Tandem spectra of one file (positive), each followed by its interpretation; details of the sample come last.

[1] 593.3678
[67.054, 5] C5H7+
[81.070, 11] C6H9+
[85.028, 26] C4H5O2+
[85.065, 14] C5H9O+
[93.070, 4] C7H9+
[95.085, 4] C7H11+
[97.028, 10] C5H5O2+
[107.085, 14] C8H11+
[109.101, 17] C8H13+
[113.060, 6] C6H9O2+
[121.101, 18] C9H13+
[131.086, 6] C10H11+
[133.101, 11] C10H13+
[143.085, 10] C11H11+
[145.101, 11] C11H13+
[147.117, 22] C11H15+
[157.101, 44] C12H13+
[159.116, 14] C12H15+
[171.117, 5] C13H15+
[177.054, 5] C10H9O3+
[184.073, 9]
[253.195, 100] C19H25+
[254.198, 12]
[271.206, 29] C19H27O+
[301.106, 15] C17H17O5+
[433.259, 15] C25H37O6+
[517.312, 6]
[575.355, 13] C33H51O8+ (loss of H2O)
Annotation: Composition C33H53O9+; not identified further. Class: Steroids and steroid derivatives. (p = 1.00). Retention 5.1 min.

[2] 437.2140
[67.054, 14] C5H7+
[69.070, 10] C5H9+
[81.070, 33] C6H9+
[93.070, 9] C7H9+
[95.086, 54] C7H11+
[105.070, 14] C8H9+
[107.085, 13] C8H11+
[109.101, 27] C8H13+
[119.085, 26] C9H11+
[121.102, 26] C9H13+
[124.039, 26]
[133.101, 23] C10H13+
[135.117, 12] C10H15+
[145.101, 10] C11H13+
[147.116, 11] C11H15+
[149.133, 8] C11H17+
[159.116, 11] C12H15+
[161.133, 10] C12H17+
[163.112, 10] C11H15O+
[173.133, 8] C13H17+
[184.073, 8]
[185.132, 10] C14H17+
[189.163, 8] C14H21+
[211.094, 14] C9H16NaO4+
[219.173, 8] C13H24NaO+
[249.110, 100] C12H18NaO4+
[419.331, 9]
[437.214, 81] C21H34NaO8+ (precursor)
Annotation: Likely formula C21H34O8 ([M+Na]+, ion C21H34NaO8+). (p = 0.98). Retention 5.1 min.

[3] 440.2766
[60.081, 4] C3H10N+
[86.096, 20] C5H12N+
[95.085, 8] C7H11+
[104.107, 92] C5H14NO+
[109.101, 5] C8H13+
[121.101, 4] C9H13+
[125.000, 6] C2H6O4P+
[144.102, 21] C7H14NO2+
[184.073, 100] C5H15NO4P+
[422.266, 6] C20H41NO6P+ (loss of H2O)
[440.277, 12] C20H43NO7P+ (precursor)
Annotation: [M+H]+ of LPC 12:0, C20H42NO7P (rule-based lipid annotation). Retention 5.1 min.

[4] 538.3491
[60.081, 6] C3H10N+
[86.096, 20] C5H12N+
[104.107, 86] C5H14NO+
[125.000, 8] C2H6O4P+
[184.073, 100] C5H15NO4P+
[520.339, 4] C26H51NO7P+ (loss of H2O)
[538.352, 8] C26H53NO8P+ (precursor)
Annotation: [M+H]+ of LPC 18:1;O, C26H52NO8P. (p = 0.91). Retention 5.1 min.

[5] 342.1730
[61.011, 7] C2H5S+
[87.026, 5] C4H7S+
[95.085, 4] C7H11+
[106.065, 4] C7H8N+
[120.081, 16] C8H10N+
[133.032, 23] C5H9O2S+
[164.071, 4] C9H10NO2+
[230.154, 8] C15H20NO+
[248.164, 100] C15H22NO2+ (loss of C2H6O2S)
[249.167, 7]
[342.173, 49] C17H28NO4S+ (precursor)
Annotation: Best ion formula, uncertain: C17H28NO4S+. (p = 0.59). Retention 5.2 min.

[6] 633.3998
[81.070, 22] C6H9+
[95.013, 17] C5H3O2+
[95.086, 58] C7H11+
[107.086, 30] C8H11+
[109.101, 35] C8H13+
[119.086, 16] C9H11+
[121.101, 34] C9H13+
[123.117, 20] C9H15+
[133.102, 25] C10H13+
[135.117, 28] C10H15+
[139.112, 16] C9H15O+
[141.018, 100] C6H5O4+
[145.102, 20] C11H13+
[147.117, 21] C11H15+
[149.133, 36] C11H17+
[159.117, 19] C12H15+
[161.133, 22] C12H17+
[175.148, 27] C13H19+
[177.164, 15] C13H21+
[187.149, 17] C14H19+
[189.164, 19] C14H21+
[201.164, 34] C15H21+
[215.180, 22] C16H23+
[219.174, 28] C15H23O+
[227.181, 18]
[245.190, 45] C17H25O+
[421.346, 34] C30H45O+
[439.356, 27] C30H47O2+
Annotation: Composition C36H57O9+; not identified further. (p = 1.00). Retention 5.2 min.

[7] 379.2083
[67.055, 4] C5H7+
[71.086, 3] C5H11+
[79.055, 3] C6H7+
[81.070, 13] C6H9+
[93.070, 5] C7H9+
[95.070, 3]
[95.086, 6] C7H11+
[97.101, 3] C7H13+
[99.080, 4] C6H11O+
[102.090, 3]
[102.994, 3]
[105.070, 4] C8H9+
[107.085, 3] C8H11+
[109.101, 6] C8H13+
[119.085, 5] C9H11+
[121.102, 3] C9H13+
[131.085, 3] C10H11+
[147.117, 4] C11H15+
[255.174, 3] C18H23O+
[316.145, 4]
[319.227, 19]
[333.202, 25] C18H30NaO4+ (loss of CH2O2)
[343.228, 5]
[361.199, 6] C19H30NaO5+ (loss of H2O)
[361.239, 4]
[379.208, 100] C19H32NaO6+ (precursor)
Annotation: Likely formula C19H32O6 ([M+Na]+, ion C19H32NaO6+). (p = 0.90). Retention 5.2 min.

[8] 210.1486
[67.055, 15] C5H7+
[79.054, 8] C6H7+
[81.034, 9] C5H5O+
[81.070, 23] C6H9+
[83.049, 5] C5H7O+
[83.086, 7] C6H11+
[91.054, 6] C7H7+
[93.070, 10] C7H9+
[94.065, 8] C6H8N+
[95.049, 6] C6H7O+
[95.086, 22] C7H11+
[96.080, 5] C6H10N+
[105.070, 7] C8H9+
[107.085, 11] C8H11+
[109.101, 6] C8H13+
[119.086, 9] C9H11+ (loss of C3H9NO2)
[121.101, 6] C9H13+ (loss of C3H7NO2)
[122.097, 9] C8H12N+ (loss of C4H8O2)
[131.086, 8] C10H11+ (loss of C2H9NO2)
[136.112, 5] C9H14N+ (loss of C3H6O2)
[137.084, 11] C8H11NO+•
[140.071, 37] C7H10NO2+ (loss of C5H10)
[147.117, 8] C11H15+ (loss of CH5NO2)
[150.091, 16] C9H12NO+ (loss of C3H8O)
[164.143, 69] C11H18N+ (loss of CH2O2)
[173.132, 6]
[192.138, 100] C12H18NO+ (loss of H2O)
[210.149, 58] C12H20NO2+ (precursor)
Annotation: Likely formula C12H19NO2 ([M+H]+, ion C12H20NO2+). (p = 0.82). Retention 5.3 min.

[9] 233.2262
[67.055, 50] C5H7+
[69.070, 14] C5H9+
[79.054, 27] C6H7+
[81.070, 53] C6H9+
[83.085, 13] C6H11+
[91.054, 6] C7H7+
[93.070, 41] C7H9+
[95.086, 65] C7H11+
[105.070, 14] C8H9+
[107.085, 37] C8H11+
[109.101, 26] C8H13+
[117.070, 5]
[119.086, 18] C9H11+
[121.065, 7]
[121.101, 100] C9H13+
[131.086, 7]
[133.101, 14] C10H13+
[135.117, 89] C10H15+ (loss of C7H14)
[137.132, 6] C10H17+ (loss of C7H12)
[145.101, 16]
[149.096, 5]
[149.133, 30] C11H17+ (loss of C6H12)
[151.148, 14] C11H19+ (loss of C6H10)
[159.116, 7]
[187.147, 6]
[215.144, 7]
[215.179, 6]
[233.226, 78] C17H29+ (precursor)
Annotation: Composition C17H29+; not identified further. (p = 1.00). Retention 5.3 min.

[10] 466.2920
[60.081, 6] C3H10N+
[86.097, 21] C5H12N+
[95.086, 5] C7H11+
[104.107, 94] C5H14NO+
[125.000, 9] C2H6O4P+
[184.073, 100] C5H15NO4P+
[466.290, 12] C22H45NO7P+ (precursor)
Annotation: Lipid: LPC 14:1 (C22H44NO7P, [M+H]+). Retention 5.3 min.

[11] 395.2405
[67.055, 2] C5H7+
[69.070, 3] C5H9+
[79.054, 1] C6H7+
[81.070, 6] C6H9+
[93.070, 2] C7H9+
[95.086, 5] C7H11+
[97.065, 2] C6H9O+
[105.070, 3] C8H9+
[107.086, 1] C8H11+
[109.101, 3] C8H13+
[121.101, 2] C9H13+
[133.102, 2] C10H13+
[135.117, 2] C10H15+
[145.101, 2] C11H13+
[173.133, 1]
[177.165, 1]
[183.117, 1] C14H15+
[195.099, 19] C9H16NaO3+
[203.180, 2] C15H23+
[244.083, 1]
[267.120, 7] C12H20NaO5+
[335.220, 20] C18H32NaO4+ (loss of C2H4O2)
[353.201, 2]
[371.212, 2]
[376.823, 1]
[395.242, 100] C20H36NaO6+ (precursor)
Annotation: Likely formula C20H36O6 ([M+Na]+, ion C20H36NaO6+). (p = 0.94). Retention 5.3 min.

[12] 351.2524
[55.055, 29] C4H7+
[57.034, 28] C3H5O+
[67.055, 80] C5H7+
[69.070, 44] C5H9+
[71.086, 76] C5H11+
[79.054, 55] C6H7+
[81.070, 100] C6H9+
[83.086, 32] C6H11+
[91.054, 36] C7H7+
[93.070, 81] C7H9+
[95.085, 99] C7H11+
[99.080, 55] C6H11O+
[105.070, 50] C8H9+
[107.085, 71] C8H11+
[109.101, 46] C8H13+
[119.085, 52] C9H11+
[121.101, 40] C9H13+
[133.101, 62] C10H13+
[135.117, 34] C10H15+
[147.117, 61] C11H15+
[149.133, 31] C11H17+
[151.111, 33] C10H15O+
[161.133, 58] C12H17+
[175.148, 40] C13H19+
[241.195, 28] C18H25+
[259.206, 63] C18H27O+ (loss of C3H8O3)
[277.216, 71] C18H29O2+ (loss of C3H6O2)
[351.255, 92] C21H35O4+ (precursor)
Annotation: Composition C21H35O4+; not identified further. (p = 1.00). Retention 5.3 min.

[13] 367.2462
[55.055, 6] C4H7+
[67.055, 21] C5H7+
[71.086, 14]
[79.054, 12] C6H7+
[81.033, 5] C5H5O+
[81.070, 17] C6H9+
[91.054, 5] C7H7+
[93.070, 14] C7H9+
[95.049, 5] C6H7O+
[95.086, 20] C7H11+
[99.080, 13] C6H11O+
[107.086, 6] C8H11+
[109.101, 15] C8H13+
[119.085, 12] C9H11+
[121.101, 11] C9H13+
[133.101, 6] C10H13+
[147.117, 6] C11H15+
[149.096, 6] C10H13O+
[151.112, 5] C10H15O+
[159.117, 5] C12H15+
[165.127, 5]
[177.127, 5] C12H17O+
[191.144, 5] C13H19O+
[197.117, 20]
[271.062, 5]
[275.201, 33] C18H27O2+ (loss of C3H8O3)
[349.146, 13]
[367.246, 100] C21H35O5+ (precursor)
Annotation: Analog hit: MG 18:3 | [M+H]+ | delta +13.9793 | +O -H2. 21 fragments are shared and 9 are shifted. Formula C21H34O5, [M+H]+. The link is tentative. Retention 5.3 min.

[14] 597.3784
[81.070, 34] C6H9+
[93.070, 45] C7H9+
[95.086, 100] C7H11+
[107.085, 86] C8H11+
[109.101, 73] C8H13+
[119.085, 48] C9H11+
[121.101, 62] C9H13+
[123.117, 26] C9H15+
[133.101, 56] C10H13+
[135.117, 85] C10H15+
[139.112, 27]
[145.101, 44] C11H13+
[147.117, 47] C11H15+
[149.132, 80] C11H17+
[159.117, 52] C12H15+
[161.133, 51] C12H17+
[173.132, 36] C13H17+
[175.148, 41] C13H19+
[185.132, 24] C14H17+
[187.148, 36] C14H19+
[189.164, 52] C14H21+
[201.163, 34] C15H21+
[213.163, 31] C16H21+
[219.174, 32] C15H23O+
[227.179, 49] C17H23+
[245.190, 72] C17H25O+
[409.255, 26]
[421.346, 28] C30H45O+
Annotation: Level 3: related to the [M+H]+ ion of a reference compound, CC(=O)OCC1(C)C(OC(C)=O)CCC2(C)CC3CCC4C(=CC(=O)C5C(C)(C)C(OC(C)=O)CCC45C)CC3(C)CC21, with -H2 (-2.0157 Da). 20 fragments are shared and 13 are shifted. That gives C36H52O7 ([M+H]+). Most simply two fewer hydrogens (one more ring or double bond), position undetermined. The link is tentative. Retention 5.3 min.

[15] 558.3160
[86.097, 16] C5H12N+
[95.086, 5] C7H11+
[104.107, 100] C5H14NO+
[125.096, 5] C8H13O+
[146.982, 7] C2H5NaO4P+
[271.059, 27]
[272.064, 15]
[375.251, 18]
[499.242, 34] C23H41NaO8P+ (loss of C3H9N)
Annotation: Likely formula C26H50NO8P ([M+Na]+, ion C26H50NNaO8P+). Class: Glycerophospholipids. (p = 0.98). Retention 5.4 min.

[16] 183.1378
[55.055, 9] C4H7+
[57.034, 6] C3H5O+
[57.070, 25] C4H9+
[67.054, 12] C5H7+
[69.034, 9] C4H5O+
[69.070, 19] C5H9+
[71.049, 10] C4H7O+
[72.937, 13]
[81.070, 53] C6H9+
[85.065, 19] C5H9O+ (loss of C6H10O)
[93.070, 8] C7H9+ (loss of C4H10O2)
[95.049, 9] C6H7O+ (loss of C5H12O)
[95.085, 94] C7H11+ (loss of C4H8O2)
[105.033, 16]
[109.065, 19] C7H9O+ (loss of C4H10O)
[109.101, 32] C8H13+ (loss of C3H6O2)
[113.060, 15] C6H9O2+ (loss of C5H10)
[113.964, 17]
[118.967, 20]
[119.086, 7] C9H11+ (loss of C2H8O2)
[121.101, 7] C9H13+ (loss of C2H6O2)
[123.080, 34] C8H11O+ (loss of C3H8O)
[123.117, 12] C9H15+ (loss of C2H4O2)
[131.974, 7]
[137.132, 100] C10H17+ (loss of CH2O2)
[147.117, 13] C11H15+ (loss of 2 H2O)
[165.127, 52] C11H17O+ (loss of H2O)
[183.138, 59] C11H19O2+ (precursor)
Annotation: Likely formula C11H18O2 ([M+H]+, ion C11H19O2+). (p = 0.81). Retention 5.4 min.

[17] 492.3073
[60.081, 7] C3H10N+
[86.096, 20] C5H12N+
[104.107, 80] C5H14NO+
[125.000, 7] C2H6O4P+
[184.073, 100] C5H15NO4P+
[474.295, 4]
[492.305, 11] C24H47NO7P+ (precursor)
Annotation: lysophosphatidylcholine; LPC 16:2; C24H46NO7P; [M+H]+. Retention 5.5 min.

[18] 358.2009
[83.085, 4] C6H11+
[91.054, 11] C7H7+
[93.070, 6] C7H9+
[95.085, 4] C7H11+
[97.101, 5] C7H13+
[182.096, 5] C13H12N+
[228.101, 6] C14H14NO2+
[294.185, 12] C20H24NO+ (loss of CH2O2 + H2O)
[312.195, 100] C20H26NO2+ (loss of CH2O2)
[313.200, 6]
[340.193, 5]
[358.200, 51] C21H28NO4+ (precursor)
Annotation: Composition C21H28NO4+; not identified further. (p = 0.99). Retention 5.5 min.

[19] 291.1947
[55.018, 9] C3H3O+
[55.055, 11] C4H7+
[67.055, 17] C5H7+
[71.086, 18] C5H11+
[79.054, 18] C6H7+
[81.070, 23] C6H9+
[91.054, 12] C7H7+
[93.070, 20] C7H9+
[95.085, 17] C7H11+
[99.080, 13] C6H11O+
[105.070, 12] C8H9+
[107.049, 33] C7H7O+
[107.085, 14] C8H11+
[109.101, 11] C8H13+
[111.080, 11] C7H11O+
[119.085, 15] C9H11+
[121.065, 10] C8H9O+
[121.101, 10] C9H13+
[135.080, 11] C9H11O+
[149.096, 18] C10H13O+
[161.096, 10] C11H13O+
[163.112, 16] C11H15O+
[175.112, 11] C12H15O+
[177.127, 10] C12H17O+
[179.106, 12] C11H15O2+
[245.190, 16]
[273.184, 21] C18H25O2+ (loss of H2O)
[291.195, 100] C18H27O3+ (precursor)
Annotation: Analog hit: FA 18:4 | [M+H]+ | delta +13.9793 | +O -H2. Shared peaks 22, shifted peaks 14. That gives C18H26O3 ([M+H]+). Suggests CH2 oxidized to a carbonyl. The formula is firmer than the structure. Retention 5.5 min.

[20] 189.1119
[55.055, 25] C4H7+
[67.054, 11] C5H7+
[69.034, 8] C4H5O+
[69.070, 7] C5H9+
[79.054, 8] C6H7+
[81.070, 15] C6H9+
[83.086, 30] C6H11+
[91.054, 6] C7H7+ (loss of C2H10O4)
[93.070, 7] C7H9+ (loss of C2H8O4)
[95.086, 6]
[97.101, 100] C7H13+ (loss of C2H4O4)
[105.070, 4]
[107.085, 24] C8H11+ (loss of CH6O4)
[119.085, 10]
[125.096, 84] C8H13O+ (loss of CH2O2 + H2O)
[133.101, 12]
[135.080, 7] C9H11O+ (loss of 3 H2O)
[143.106, 5] C8H15O2+ (loss of CH2O2)
[147.117, 7]
[171.102, 5] C9H15O3+ (loss of H2O)
[189.112, 27] C9H17O4+ (precursor)
Annotation: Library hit: Azelaic acid; C9H16O4; [M+H]+; C(CCCCCCC(=O)O)C(=O)O. Lipid shorthand: FA 9:1;O2. Class: Lipids and lipid-like molecules / Fatty Acyls. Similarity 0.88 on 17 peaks. Retention 5.6 min.

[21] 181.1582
[55.055, 14] C4H7+
[67.054, 31] C5H7+
[69.034, 15] C4H5O+
[69.070, 21] C5H9+
[79.054, 17] C6H7+
[81.070, 100] C6H9+
[83.049, 10] C5H7O+ (loss of C7H14)
[83.086, 40] C6H11+ (loss of C6H10O)
[85.065, 9] C5H9O+ (loss of C7H12)
[91.054, 8] C7H7+ (loss of C5H14O)
[93.070, 32] C7H9+ (loss of C5H12O)
[95.085, 43] C7H11+ (loss of C5H10O)
[97.065, 10] C6H9O+ (loss of C6H12)
[97.101, 16] C7H13+ (loss of C5H8O)
[99.080, 10] C6H11O+ (loss of C6H10)
[107.085, 32] C8H11+ (loss of C4H10O)
[111.080, 11] C7H11O+ (loss of C5H10)
[116.972, 61]
[121.065, 7]
[121.101, 57] C9H13+ (loss of C3H8O)
[135.116, 18] C10H15+ (loss of C2H6O)
[139.988, 10]
[140.068, 19]
[145.101, 9]
[148.961, 8]
[163.111, 17]
[163.148, 50] C12H19+ (loss of H2O)
[181.158, 78] C12H21O+ (precursor)
Annotation: Composition C12H21O+; not identified further. (p = 1.00). Retention 5.6 min.

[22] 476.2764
[55.055, 4] C4H7+
[57.034, 6] C3H5O+
[67.055, 19] C5H7+
[69.070, 6] C5H9+
[79.054, 10] C6H7+
[81.070, 26] C6H9+
[83.086, 4] C6H11+
[93.070, 14] C7H9+
[95.085, 27] C7H11+
[105.070, 4] C8H9+
[107.085, 8] C8H11+
[109.101, 13] C8H13+
[119.086, 5] C9H11+
[121.101, 8] C9H13+
[335.258, 100] C21H35O3+
[336.261, 12]
Annotation: Level 3: LPE 18:3 | C23H42NO7P | [M+H]+. Retention 5.6 min.

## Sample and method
Source given for the study: C57BL/6N
Instrument: Q Exactive
Extract: methanol-water (1:1)
Time: surgery
Material: control food
Method: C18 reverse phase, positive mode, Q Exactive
Latitude and longitude as deposited: 42.06 N, 87.67 W
Title: ONR Primary - Stool
MassIVE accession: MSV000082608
